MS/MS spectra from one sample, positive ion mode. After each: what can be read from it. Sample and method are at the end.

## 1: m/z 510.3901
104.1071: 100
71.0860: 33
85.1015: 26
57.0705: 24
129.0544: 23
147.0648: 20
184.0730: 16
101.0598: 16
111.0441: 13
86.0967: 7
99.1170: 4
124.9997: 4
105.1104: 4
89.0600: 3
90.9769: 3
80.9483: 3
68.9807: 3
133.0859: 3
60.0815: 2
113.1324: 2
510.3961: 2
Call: Level 3: C26H56NO6P | [M+H]+ | LPC O-18:0 or isomer. The spectrum gives chain length, not branching or attachment site. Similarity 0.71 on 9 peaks. Elutes at 5.9 min.
Fragment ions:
- 510.3961 C26H57NO6P+ precursor
- 184.0730 C5H15NO4P+
- 124.9997 C2H6O4P+
- 104.1071 C5H14NO+
- 86.0967 C5H12N+
- 85.1015 C6H13+
- 71.0860 C5H11+
- 60.0815 C3H10N+
- 57.0705 C4H9+

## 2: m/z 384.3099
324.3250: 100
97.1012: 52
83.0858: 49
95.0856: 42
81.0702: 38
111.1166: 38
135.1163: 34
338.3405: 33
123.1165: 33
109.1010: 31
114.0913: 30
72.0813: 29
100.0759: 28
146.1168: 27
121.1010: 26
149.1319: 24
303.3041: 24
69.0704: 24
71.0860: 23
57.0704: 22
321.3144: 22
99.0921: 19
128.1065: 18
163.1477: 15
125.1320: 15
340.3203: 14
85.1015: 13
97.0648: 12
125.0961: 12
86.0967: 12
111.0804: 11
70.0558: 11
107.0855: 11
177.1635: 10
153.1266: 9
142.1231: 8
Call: Best ion formula, uncertain: C22H42NO4+. Estimated probability 0.62. Elutes at 6.0 min.
Fragment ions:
- 340.3203 C21H42NO2+ (loss of CO2)
- 177.1635 C13H21+
- 163.1477 C12H19+
- 153.1266 C10H17O+
- 149.1319 C11H17+
- 146.1168 C7H16NO2+
- 142.1231 C8H16NO+
- 135.1163 C10H15+
- 128.1065 C7H14NO+
- 125.1320 C9H17+
- 125.0961 C8H13O+
- 114.0913 C6H12NO+
- 111.1166 C8H15+
- 111.0804 C7H11O+
- 109.1010 C8H13+
- 107.0855 C8H11+
- 100.0759 C5H10NO+
- 97.1012 C7H13+
- 97.0648 C6H9O+
- 95.0856 C7H11+
- 86.0967 C5H12N+
- 85.1015 C6H13+
- 83.0858 C6H11+
- 81.0702 C6H9+
- 72.0813 C4H10N+
- 71.0860 C5H11+
- 69.0704 C5H9+
- 57.0704 C4H9+

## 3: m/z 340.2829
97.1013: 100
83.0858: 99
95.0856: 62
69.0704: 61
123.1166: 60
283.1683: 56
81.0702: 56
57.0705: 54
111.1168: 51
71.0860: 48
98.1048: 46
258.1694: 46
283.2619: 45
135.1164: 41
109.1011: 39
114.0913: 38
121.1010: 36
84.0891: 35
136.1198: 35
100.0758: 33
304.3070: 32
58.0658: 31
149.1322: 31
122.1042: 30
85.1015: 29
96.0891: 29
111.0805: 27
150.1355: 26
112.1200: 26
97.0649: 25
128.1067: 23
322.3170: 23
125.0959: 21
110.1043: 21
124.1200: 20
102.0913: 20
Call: Composition C20H38NO3+; not identified further. Estimated probability 0.99. Elutes at 6.0 min.
Fragment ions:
- 283.2619 C18H35O2+ (loss of C2H3NO)
- 149.1322 C11H17+ (loss of C9H21NO3)
- 135.1164 C10H15+
- 125.0959 C8H13O+
- 111.1168 C8H15+
- 111.0805 C7H11O+
- 109.1011 C8H13+
- 97.1013 C7H13+
- 97.0649 C6H9O+
- 95.0856 C7H11+
- 85.1015 C6H13+
- 83.0858 C6H11+
- 81.0702 C6H9+
- 71.0860 C5H11+
- 69.0704 C5H9+
- 57.0705 C4H9+

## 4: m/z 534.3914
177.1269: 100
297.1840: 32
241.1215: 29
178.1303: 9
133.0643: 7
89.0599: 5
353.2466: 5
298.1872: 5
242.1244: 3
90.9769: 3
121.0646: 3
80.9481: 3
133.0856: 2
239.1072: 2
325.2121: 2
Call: Likely formula C35H48O3 ([M+NH4]+, ion C35H52NO3+). Estimated probability 0.93. Elutes at 6.0 min.
Possible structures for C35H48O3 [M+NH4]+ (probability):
- COc1c(Cc2cc(C)cc(C(C)(C)C)c2O)cc(C(C)(C)C)cc1Cc1cc(C)cc(C(C)(C)C)c1O (0.15)
- other (0.85)
Fragment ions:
- 353.2466 C24H33O2+ (loss of C11H19NO)
- 297.1840 C20H25O2+
- 241.1215 C16H17O2+
- 177.1269 C12H17O+
- 133.0643 C9H9O+

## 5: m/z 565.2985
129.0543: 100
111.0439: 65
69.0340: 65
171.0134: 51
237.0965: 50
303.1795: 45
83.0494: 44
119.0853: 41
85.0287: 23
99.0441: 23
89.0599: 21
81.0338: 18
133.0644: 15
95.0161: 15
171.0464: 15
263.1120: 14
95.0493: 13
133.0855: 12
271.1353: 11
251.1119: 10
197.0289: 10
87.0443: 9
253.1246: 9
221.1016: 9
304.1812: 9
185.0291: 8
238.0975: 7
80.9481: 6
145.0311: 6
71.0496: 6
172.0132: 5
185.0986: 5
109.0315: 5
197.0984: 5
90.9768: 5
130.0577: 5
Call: Composition C30H45O10+; not identified further. Estimated probability 0.98. Elutes at 6.1 min.
Fragment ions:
- 303.1795 C15H27O6+
- 263.1120 C11H19O7+
- 251.1119 C10H19O7+
- 237.0965 C9H17O7+
- 221.1016 C9H17O6+
- 197.0289 C5H9O8+
- 185.0291 C4H9O8+
- 171.0134 C3H7O8+
- 133.0855 C6H13O3+
- 133.0644 C9H9O+
- 129.0543 C6H9O3+
- 119.0853 C9H11+
- 111.0439 C6H7O2+
- 99.0441 C5H7O2+
- 95.0493 C6H7O+
- 89.0599 C4H9O2+
- 87.0443 C4H7O2+
- 85.0287 C4H5O2+
- 83.0494 C5H7O+
- 81.0338 C5H5O+
- 71.0496 C4H7O+
- 69.0340 C4H5O+

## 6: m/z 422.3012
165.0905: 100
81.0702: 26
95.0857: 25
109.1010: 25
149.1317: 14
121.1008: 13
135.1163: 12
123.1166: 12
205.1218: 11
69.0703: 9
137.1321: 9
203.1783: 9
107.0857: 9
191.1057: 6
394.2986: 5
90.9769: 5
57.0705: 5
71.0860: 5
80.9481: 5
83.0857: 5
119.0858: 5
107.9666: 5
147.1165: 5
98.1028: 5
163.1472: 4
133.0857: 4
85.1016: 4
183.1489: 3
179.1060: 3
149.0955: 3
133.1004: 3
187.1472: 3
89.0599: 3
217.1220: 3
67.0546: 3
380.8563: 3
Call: Composition C23H45KNO3+; not identified further. Another ion of the same compound would help confirm this. Estimated probability 0.94. Elutes at 6.1 min.
Fragment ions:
- 203.1783 C15H23+
- 165.0905 C10H13O2+
- 163.1472 C12H19+
- 149.1317 C11H17+
- 147.1165 C11H15+
- 137.1321 C10H17+
- 135.1163 C10H15+
- 119.0858 C9H11+
- 109.1010 C8H13+
- 107.0857 C8H11+
- 95.0857 C7H11+
- 83.0857 C6H11+
- 81.0702 C6H9+
- 71.0860 C5H11+
- 69.0703 C5H9+
- 57.0705 C4H9+

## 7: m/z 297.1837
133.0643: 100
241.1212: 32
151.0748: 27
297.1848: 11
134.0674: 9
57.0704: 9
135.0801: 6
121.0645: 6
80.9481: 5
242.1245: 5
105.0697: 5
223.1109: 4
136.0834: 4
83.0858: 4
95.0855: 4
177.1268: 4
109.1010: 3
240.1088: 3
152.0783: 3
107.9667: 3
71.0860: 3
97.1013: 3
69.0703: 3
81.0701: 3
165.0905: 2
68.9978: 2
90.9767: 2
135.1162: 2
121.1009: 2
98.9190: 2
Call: Composition C20H25O2+; not identified further. Estimated probability 0.98. Elutes at 6.1 min.
Fragment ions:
- 297.1848 C20H25O2+ precursor
- 241.1212 C16H17O2+ (loss of C4H8)
- 223.1109 C16H15O+ (loss of C4H10O)
- 151.0748 C9H11O2+ (loss of C11H14)
- 135.0801 C9H11O+ (loss of C11H14O)
- 133.0643 C9H9O+ (loss of C11H16O)
- 121.0645 C8H9O+ (loss of C12H16O)
- 105.0697 C8H9+ (loss of C12H16O2)
- 57.0704 C4H9+

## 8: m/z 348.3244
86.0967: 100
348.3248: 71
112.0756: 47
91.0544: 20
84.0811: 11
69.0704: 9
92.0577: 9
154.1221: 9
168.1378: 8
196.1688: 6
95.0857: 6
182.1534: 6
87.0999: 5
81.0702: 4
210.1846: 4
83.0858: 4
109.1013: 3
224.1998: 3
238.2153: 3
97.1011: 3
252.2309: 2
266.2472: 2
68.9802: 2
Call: Composition C23H42NO+; not identified further. Estimated probability 0.93. Elutes at 6.1 min.
Fragment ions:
- 348.3248 C23H42NO+ precursor
- 196.1688 C12H22NO+ (loss of C11H20)
- 182.1534 C11H20NO+ (loss of C12H22)
- 168.1378 C10H18NO+ (loss of C13H24)
- 154.1221 C9H16NO+ (loss of C14H26)
- 112.0756 C6H10NO+
- 95.0857 C7H11+
- 91.0544 C7H7+
- 86.0967 C5H12N+
- 84.0811 C5H10N+
- 69.0704 C5H9+

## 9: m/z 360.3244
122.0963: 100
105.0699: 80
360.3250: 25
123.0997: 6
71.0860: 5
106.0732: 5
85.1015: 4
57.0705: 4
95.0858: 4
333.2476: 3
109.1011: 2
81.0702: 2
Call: Composition C24H42NO+; not identified further. Estimated probability 1.00. Elutes at 6.2 min.
Fragment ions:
- 360.3250 C24H42NO+ precursor
- 122.0963 C8H12N+
- 105.0699 C8H9+
- 85.1015 C6H13+
- 71.0860 C5H11+

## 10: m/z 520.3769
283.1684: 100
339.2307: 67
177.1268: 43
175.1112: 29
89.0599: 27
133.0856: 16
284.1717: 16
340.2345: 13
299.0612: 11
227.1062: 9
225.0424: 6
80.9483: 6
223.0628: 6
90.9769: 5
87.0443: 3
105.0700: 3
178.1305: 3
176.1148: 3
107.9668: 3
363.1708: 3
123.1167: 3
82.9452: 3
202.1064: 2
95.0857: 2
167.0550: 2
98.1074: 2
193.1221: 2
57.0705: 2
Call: Likely formula C34H46O3 ([M+NH4]+, ion C34H50NO3+). Estimated probability 0.96. Elutes at 6.2 min.
Possible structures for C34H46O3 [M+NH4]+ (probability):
- Cc1cc(O)c(C(C)(C)C)cc1C(c1cc(C(C)(C)C)c(O)cc1C)c1cc(C(C)(C)C)c(O)cc1C (0.30)
- Cc1cc(C(C)(C)C)cc(Cc2cc(C(C)(C)C)cc(Cc3cc(C(C)(C)C)cc(C)c3O)c2O)c1O (0.12)
- Cc1cc(C(C)(C)C)cc(C(c2cc(C(C)(C)C)cc(C)c2O)c2cc(C(C)(C)C)cc(C)c2O)c1O (0.05)
- Cc1cc(C(c2cc(C)cc(C(C)(C)C)c2O)c2cc(C)cc(C(C)(C)C)c2O)c(O)c(C(C)(C)C)c1 (0.05)
- other (0.48)
Fragment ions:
- 339.2307 C23H31O2+ (loss of C11H19NO)
- 283.1684 C19H23O2+
- 227.1062 C15H15O2+
- 177.1268 C12H17O+
- 175.1112 C12H15O+

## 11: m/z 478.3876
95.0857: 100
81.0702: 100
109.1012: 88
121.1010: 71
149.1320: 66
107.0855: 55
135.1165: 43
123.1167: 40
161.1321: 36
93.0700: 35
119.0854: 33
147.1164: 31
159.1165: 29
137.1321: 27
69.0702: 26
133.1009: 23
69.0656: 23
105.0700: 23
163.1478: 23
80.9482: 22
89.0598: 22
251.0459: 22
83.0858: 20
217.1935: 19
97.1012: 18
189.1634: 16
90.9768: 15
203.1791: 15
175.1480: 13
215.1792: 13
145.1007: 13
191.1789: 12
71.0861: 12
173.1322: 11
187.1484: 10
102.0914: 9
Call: Composition C29H52NO4+; not identified further. Estimated probability 0.99. Elutes at 6.3 min.
Fragment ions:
- 215.1792 C16H23+
- 203.1791 C15H23+
- 191.1789 C14H23+
- 189.1634 C14H21+
- 187.1484 C14H19+
- 175.1480 C13H19+
- 173.1322 C13H17+
- 163.1478 C12H19+
- 161.1321 C12H17+
- 159.1165 C12H15+
- 149.1320 C11H17+
- 147.1164 C11H15+
- 145.1007 C11H13+
- 137.1321 C10H17+
- 135.1165 C10H15+
- 133.1009 C10H13+
- 119.0854 C9H11+
- 109.1012 C8H13+
- 107.0855 C8H11+
- 105.0700 C8H9+
- 97.1012 C7H13+
- 95.0857 C7H11+
- 93.0700 C7H9+
- 83.0858 C6H11+
- 81.0702 C6H9+
- 71.0861 C5H11+
- 69.0702 C5H9+

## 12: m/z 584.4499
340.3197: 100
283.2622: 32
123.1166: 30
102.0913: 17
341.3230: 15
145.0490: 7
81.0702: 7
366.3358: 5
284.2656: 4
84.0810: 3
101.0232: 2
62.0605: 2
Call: Likely formula C33H61NO7 ([M+H]+, ion C33H62NO7+). Likely class: Fatty Acyls. Estimated probability 0.93. Elutes at 6.4 min.
Possible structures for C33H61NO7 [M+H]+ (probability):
- CCCCCCCCCCCCCCCC(=O)OCCN1C(C)(C)CC(OC(=O)CCC(=O)OCCO)CC1(C)C (in silico) (0.19)
- other (0.81)
Fragment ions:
- 366.3358 C23H44NO2+
- 340.3197 C21H42NO2+
- 283.2622 C18H35O2+
- 145.0490 C6H9O4+
- 102.0913 C5H12NO+
- 81.0702 C6H9+

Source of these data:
Sample origin: Mus musculus
MS platform: Q Exactive Plus
Sample metadata: strain: Neuro-2a; material: cells; treatment: acetamiprid
Data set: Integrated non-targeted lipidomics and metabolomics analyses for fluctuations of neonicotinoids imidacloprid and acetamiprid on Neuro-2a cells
